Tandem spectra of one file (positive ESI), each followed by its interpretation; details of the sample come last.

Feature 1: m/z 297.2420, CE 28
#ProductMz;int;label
57.070;52;C4H9+
67.055;43;C5H7+
69.070;57;C5H9+
71.086;41;C5H11+
81.070;78;C6H9+
83.086;57;C6H11+
85.101;27;C6H13+
93.070;30;C7H9+
95.086;100;C7H11+
97.065;24;C6H9O+
97.101;50;C7H13+
107.086;25;C8H11+
109.101;46;C8H13+
111.081;23;C7H11O+
121.101;53;C9H13+
123.117;21;C9H15+
135.117;42;C10H15+
149.132;24;C11H17+
163.148;19;C12H19+
233.226;29;C17H29+ (loss of CH2O2 + H2O)
279.231;58;C18H31O2+ (loss of H2O)
Which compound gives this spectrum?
Ion formula C18H33O3+; adduct and structure open. Class: Fatty Acyls. Confidence 1.00.

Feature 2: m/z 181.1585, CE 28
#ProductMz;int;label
55.055;23;C4H7+
67.054;17;C5H7+
69.070;34;C5H9+
71.049;12;C4H7O+
81.070;45;C6H9+
83.086;56;C6H11+ (loss of C6H10O)
85.065;11;C5H9O+ (loss of C7H12)
93.070;22;C7H9+ (loss of C5H12O)
95.086;31;C7H11+ (loss of C5H10O)
97.065;16;C6H9O+ (loss of C6H12)
97.101;44;C7H13+ (loss of C5H8O)
107.086;38;C8H11+ (loss of C4H10O)
109.101;19;C8H13+ (loss of C4H8O)
111.080;18;C7H11O+ (loss of C5H10)
113.963;17;
116.972;18;
121.101;36;C9H13+ (loss of C3H8O)
123.117;12;C9H15+ (loss of C3H6O)
125.096;10;C8H13O+ (loss of C4H8)
135.116;10;C10H15+ (loss of C2H6O)
139.987;13;
155.974;16;
163.148;96;C12H19+ (loss of H2O)
164.152;13;
177.956;10;
181.158;100;C12H21O+ precursor
Best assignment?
Ion formula C12H21O+; adduct and structure open. Confidence 1.00.

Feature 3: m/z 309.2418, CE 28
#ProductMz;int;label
69.070;46;C5H9+
81.070;32;C6H9+
93.070;26;C7H9+
95.086;31;C7H11+
123.080;26;C8H11O+
153.127;50;C10H17O+
277.216;100;C18H29O2+ (loss of CH4O)
309.244;64;C19H33O3+ precursor
Which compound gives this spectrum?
Ion formula C19H33O3+; adduct and structure open. Confidence 0.97.

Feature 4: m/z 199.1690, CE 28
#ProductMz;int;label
55.055;19;C4H7+
57.070;25;C4H9+
69.070;47;C5H9+
71.086;21;C5H11+
81.070;41;C6H9+
83.086;74;C6H11+
85.101;12;C6H13+
93.070;21;C7H9+
95.086;27;C7H11+
97.065;29;C6H9O+
97.101;62;C7H13+
107.086;48;C8H11+ (loss of C4H12O2)
109.101;15;C8H13+ (loss of C4H10O2)
111.080;20;C7H11O+ (loss of C5H12O)
121.101;36;C9H13+ (loss of C3H10O2)
123.117;12;C9H15+ (loss of C3H8O2)
125.096;26;C8H13O+ (loss of C4H10O)
135.117;16;C10H15+ (loss of C2H8O2)
163.148;100;C12H19+ (loss of 2 H2O)
164.151;11;
181.158;40;C12H21O+ (loss of H2O)
Best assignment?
Ion formula C12H23O2+; adduct and structure open. Confidence 1.00.
Chance of each structure: 5-Dodecanolide, CCCCCCCC1CCCC(=O)O1 as [M+H]+: 0.30 | 3-hydroxylauric acid, CCCCCCCCCC(O)CC(=O)O as [M+H-H2O]+: 0.03 | not listed: 0.67

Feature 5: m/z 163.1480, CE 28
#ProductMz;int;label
67.054;7;C5H7+ (loss of C7H12)
69.070;6;C5H9+ (loss of C7H10)
79.054;8;C6H7+ (loss of C6H12)
81.070;36;C6H9+ (loss of C6H10)
83.086;7;C6H11+ (loss of C6H8)
93.070;26;C7H9+ (loss of C5H10)
95.086;28;C7H11+ (loss of C5H8)
105.034;6;
107.085;55;C8H11+ (loss of C4H8)
115.954;6;
121.101;35;C9H13+ (loss of C3H6)
133.965;6;
135.117;11;C10H15+ (loss of C2H4)
163.148;100;C12H19+ precursor
What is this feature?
Ion formula C12H19+; adduct and structure open. Confidence 1.00.
